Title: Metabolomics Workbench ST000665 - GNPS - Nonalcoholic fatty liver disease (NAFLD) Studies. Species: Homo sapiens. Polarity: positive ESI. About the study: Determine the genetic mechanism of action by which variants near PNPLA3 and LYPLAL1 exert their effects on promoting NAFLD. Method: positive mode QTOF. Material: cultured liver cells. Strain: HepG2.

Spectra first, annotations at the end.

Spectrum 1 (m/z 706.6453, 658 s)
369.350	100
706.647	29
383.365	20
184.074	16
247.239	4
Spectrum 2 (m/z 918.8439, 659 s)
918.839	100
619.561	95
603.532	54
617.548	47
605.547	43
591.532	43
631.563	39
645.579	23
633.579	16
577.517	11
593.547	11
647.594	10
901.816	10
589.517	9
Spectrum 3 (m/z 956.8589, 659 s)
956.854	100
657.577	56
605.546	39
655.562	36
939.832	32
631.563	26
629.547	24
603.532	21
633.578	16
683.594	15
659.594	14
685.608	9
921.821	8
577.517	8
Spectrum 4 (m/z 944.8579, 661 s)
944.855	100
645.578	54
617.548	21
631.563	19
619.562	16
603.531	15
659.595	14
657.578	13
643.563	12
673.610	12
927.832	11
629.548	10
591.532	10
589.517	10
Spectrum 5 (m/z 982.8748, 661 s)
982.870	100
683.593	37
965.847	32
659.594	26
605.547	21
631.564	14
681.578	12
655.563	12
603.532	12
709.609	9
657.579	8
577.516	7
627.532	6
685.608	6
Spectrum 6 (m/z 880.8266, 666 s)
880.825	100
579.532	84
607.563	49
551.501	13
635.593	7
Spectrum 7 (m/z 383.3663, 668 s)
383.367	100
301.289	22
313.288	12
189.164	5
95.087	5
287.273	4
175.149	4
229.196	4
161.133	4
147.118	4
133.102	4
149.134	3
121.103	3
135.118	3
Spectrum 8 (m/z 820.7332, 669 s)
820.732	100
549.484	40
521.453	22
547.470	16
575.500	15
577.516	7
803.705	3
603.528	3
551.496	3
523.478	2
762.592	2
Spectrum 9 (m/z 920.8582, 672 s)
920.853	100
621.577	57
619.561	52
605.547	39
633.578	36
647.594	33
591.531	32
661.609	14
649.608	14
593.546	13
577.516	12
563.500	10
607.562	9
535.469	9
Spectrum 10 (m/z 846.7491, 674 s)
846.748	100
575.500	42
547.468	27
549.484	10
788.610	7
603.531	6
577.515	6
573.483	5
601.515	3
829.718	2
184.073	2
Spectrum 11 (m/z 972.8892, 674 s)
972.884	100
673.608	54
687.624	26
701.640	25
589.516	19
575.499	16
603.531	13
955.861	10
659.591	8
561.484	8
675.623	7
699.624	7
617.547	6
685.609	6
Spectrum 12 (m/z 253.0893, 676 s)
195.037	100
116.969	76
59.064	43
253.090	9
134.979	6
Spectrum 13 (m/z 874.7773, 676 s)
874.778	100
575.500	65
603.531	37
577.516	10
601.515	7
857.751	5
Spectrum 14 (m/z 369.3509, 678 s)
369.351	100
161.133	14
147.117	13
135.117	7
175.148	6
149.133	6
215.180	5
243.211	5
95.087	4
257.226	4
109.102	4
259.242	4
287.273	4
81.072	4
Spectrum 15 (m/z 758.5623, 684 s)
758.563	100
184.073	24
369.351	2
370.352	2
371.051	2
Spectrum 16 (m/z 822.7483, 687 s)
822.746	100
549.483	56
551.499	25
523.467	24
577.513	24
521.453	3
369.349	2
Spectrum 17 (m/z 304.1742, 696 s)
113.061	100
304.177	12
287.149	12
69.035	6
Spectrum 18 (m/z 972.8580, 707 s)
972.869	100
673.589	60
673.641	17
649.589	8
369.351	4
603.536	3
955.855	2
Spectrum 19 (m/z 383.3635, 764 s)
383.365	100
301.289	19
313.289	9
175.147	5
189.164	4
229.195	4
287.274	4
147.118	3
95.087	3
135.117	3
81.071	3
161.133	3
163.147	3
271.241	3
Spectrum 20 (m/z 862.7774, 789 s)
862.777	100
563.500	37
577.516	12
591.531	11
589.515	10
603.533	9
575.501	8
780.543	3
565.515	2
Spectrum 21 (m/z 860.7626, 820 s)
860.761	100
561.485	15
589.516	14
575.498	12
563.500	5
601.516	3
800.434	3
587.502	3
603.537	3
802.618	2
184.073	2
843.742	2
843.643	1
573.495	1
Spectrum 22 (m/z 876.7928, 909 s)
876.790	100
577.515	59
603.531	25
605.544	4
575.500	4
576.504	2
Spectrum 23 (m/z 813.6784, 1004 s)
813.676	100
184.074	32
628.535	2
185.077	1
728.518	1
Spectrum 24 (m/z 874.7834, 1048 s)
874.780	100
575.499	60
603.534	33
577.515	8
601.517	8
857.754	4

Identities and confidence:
1 (706.6453): [M+NH4]+ of CE 21:3, C48H80O2 (rule-based lipid annotation).
Assigned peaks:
  706.647 = precursor
  383.365 = C28H47+
  369.350 = C27H45+
2 (918.8439): triacylglycerol; TG 55:2; C58H108O6; [M+NH4]+.
Assigned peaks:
  918.839 = precursor
  901.816 = C58H109O6+ (loss of NH3)
  647.594 = C42H79O4+
  645.579 = C42H77O4+
  633.579 = C41H77O4+
  631.563 = C41H75O4+
  617.548 = C40H73O4+
  605.547 = C39H73O4+
  603.532 = C39H71O4+
  593.547 = C38H73O4+
  591.532 = C38H71O4+
  589.517 = C38H69O4+
  577.517 = C37H69O4+
3 (956.8589): triacylglycerol; TG 58:4; C61H110O6; [M+NH4]+. Sum composition; the individual chains are not resolved.
Assigned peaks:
  956.854 = precursor
  939.832 = C61H111O6+ (loss of NH3)
  683.594 = C45H79O4+
  659.594 = C43H79O4+
  655.562 = C43H75O4+
  633.578 = C41H77O4+
  631.563 = C41H75O4+
  629.547 = C41H73O4+
  605.546 = C39H73O4+
  603.532 = C39H71O4+
  577.517 = C37H69O4+
4 (944.8579): triacylglycerol; TG 57:3; C60H110O6; [M+NH4]+.
Assigned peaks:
  944.855 = precursor
  927.832 = C60H111O6+ (loss of NH3)
  673.610 = C44H81O4+
  659.595 = C43H79O4+
  657.578 = C43H77O4+
  645.578 = C42H77O4+
  643.563 = C42H75O4+
  631.563 = C41H75O4+
  629.548 = C41H73O4+
  619.562 = C40H75O4+
  617.548 = C40H73O4+
  603.531 = C39H71O4+
  591.532 = C38H71O4+
  589.517 = C38H69O4+
5 (982.8748): [M+NH4]+ of TG 60:5, C63H112O6 (rule-based lipid annotation).
Assigned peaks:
  982.870 = precursor
  965.847 = C63H113O6+ (loss of NH3)
  709.609 = C47H81O4+
  683.593 = C45H79O4+
  681.578 = C45H77O4+
  659.594 = C43H79O4+
  657.579 = C43H77O4+
  655.563 = C43H75O4+
  631.564 = C41H75O4+
  627.532 = C41H71O4+
  605.547 = C39H73O4+
  603.532 = C39H71O4+
  577.516 = C37H69O4+
6 (880.8266): Lipid: TG 52:0 (C55H106O6, [M+NH4]+). Sum composition; the individual chains are not resolved.
Assigned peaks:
  880.825 = precursor
  607.563 = C39H75O4+
  579.532 = C37H71O4+
  551.501 = C35H67O4+
7 (383.3663): Composition C28H47+; not identified further. (p = 0.95).
Assigned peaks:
  383.367 = precursor
  313.288 = C23H37+ (loss of C5H10)
  301.289 = C22H37+ (loss of C6H10)
  287.273 = C21H35+ (loss of C7H12)
  229.196 = C17H25+
  189.164 = C14H21+
  175.149 = C13H19+
  161.133 = C12H17+
  149.134 = C11H17+
  147.118 = C11H15+
  135.118 = C10H15+
  133.102 = C10H13+
  121.103 = C9H13+
8 (820.7332): Lipid: TG 48:2 (C51H94O6, [M+NH4]+).
Assigned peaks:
  820.732 = precursor
  577.516 = C37H69O4+
  575.500 = C37H67O4+
  549.484 = C35H65O4+
  547.470 = C35H63O4+
9 (920.8582): triacylglycerol; TG 55:1; C58H110O6; [M+NH4]+.
Assigned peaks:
  661.609 = C43H81O4+
  647.594 = C42H79O4+
  633.578 = C41H77O4+
  605.547 = C39H73O4+
  591.531 = C38H71O4+
  577.516 = C37H69O4+
  563.500 = C36H67O4+
  535.469 = C34H63O4+
10 (846.7491): [M+NH4]+ of TG 50:3, C53H96O6 (rule-based lipid annotation).
Assigned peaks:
  846.748 = precursor
  603.531 = C39H71O4+
  601.515 = C39H69O4+
  577.515 = C37H69O4+
  575.500 = C37H67O4+
  549.484 = C35H65O4+
11 (972.8892): Level 3: TG 59:3 | C62H114O6 | [M+NH4]+.
Assigned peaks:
  701.640 = C46H85O4+
  687.624 = C45H83O4+
  685.609 = C45H81O4+
  617.547 = C40H73O4+
  603.531 = C39H71O4+
  589.516 = C38H69O4+
12 (253.0893): No confident match or formula.
13 (874.7773): triacylglycerol; TG 52:3; C55H100O6; [M+NH4]+.
Assigned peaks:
  874.778 = precursor
  603.531 = C39H71O4+
  601.515 = C39H69O4+
  577.516 = C37H69O4+
  575.500 = C37H67O4+
14 (369.3509): Composition C27H45+; not identified further.
Assigned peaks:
  369.351 = precursor
  287.273 = C21H35+ (loss of C6H10)
  259.242 = C19H31+
  257.226 = C19H29+
  243.211 = C18H27+
  215.180 = C16H23+
  175.148 = C13H19+
  161.133 = C12H17+
  149.133 = C11H17+
  147.117 = C11H15+
  135.117 = C10H15+
  109.102 = C8H13+
  95.087 = C7H11+
15 (758.5623): Fragments are those of a phosphatidylcholine. Mass fits PC 34:2, C42H80NO8P, as [M+H]+. Sum composition; the individual chains are not resolved.
Assigned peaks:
  758.563 = precursor
  369.351 = C27H45+
  184.073 = C5H15NO4P+
16 (822.7483): Lipid: TG 48:1 (C51H96O6, [M+NH4]+).
Assigned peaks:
  521.453 = C33H61O4+
17 (304.1742): Composition C14H26NO6+; not identified further. (p = 1.00).
Assigned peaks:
  304.177 = precursor
  287.149 = C14H23O6+ (loss of NH3)
  113.061 = C6H9O2+
18 (972.8580): Unassigned.
19 (383.3635): Composition C28H47+; not identified further.
Assigned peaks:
  383.365 = precursor
  313.289 = C23H37+ (loss of C5H10)
  301.289 = C22H37+ (loss of C6H10)
  287.274 = C21H35+ (loss of C7H12)
  271.241 = C20H31+
  229.195 = C17H25+
  189.164 = C14H21+
  175.147 = C13H19+
  163.147 = C12H19+
  161.133 = C12H17+
  147.118 = C11H15+
  135.117 = C10H15+
  81.071 = C6H9+
20 (862.7774): Level 3: TG 51:2 | C54H100O6 | [M+NH4]+.
Assigned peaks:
  603.533 = C39H71O4+
  591.531 = C38H71O4+
  589.515 = C38H69O4+
  577.516 = C37H69O4+
  575.501 = C37H67O4+
  563.500 = C36H67O4+
21 (860.7626): [M+NH4]+ of TG 51:3, C54H98O6 (rule-based lipid annotation).
Assigned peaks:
  843.742 = C54H99O6+ (loss of NH3)
  603.537 = C39H71O4+
  601.516 = C39H69O4+
  589.516 = C38H69O4+
  587.502 = C38H67O4+
  563.500 = C36H67O4+
  561.485 = C36H65O4+
22 (876.7928): triacylglycerol; TG 52:2; C55H102O6; [M+NH4]+.
Assigned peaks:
  603.531 = C39H71O4+
  577.515 = C37H69O4+
  576.504 = C36H66NO4+
  575.500 = C37H67O4+
23 (813.6784): [M+H]+ of SM 42:2;O2, C47H93N2O6P (rule-based lipid annotation). Only the total of carbons and double bonds is known.
Assigned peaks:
  184.074 = C5H15NO4P+
24 (874.7834): Lipid: TG 52:3 (C55H100O6, [M+NH4]+).
Assigned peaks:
  874.780 = precursor
  857.754 = C55H101O6+ (loss of NH3)
  603.534 = C39H71O4+
  601.517 = C39H69O4+
  577.515 = C37H69O4+
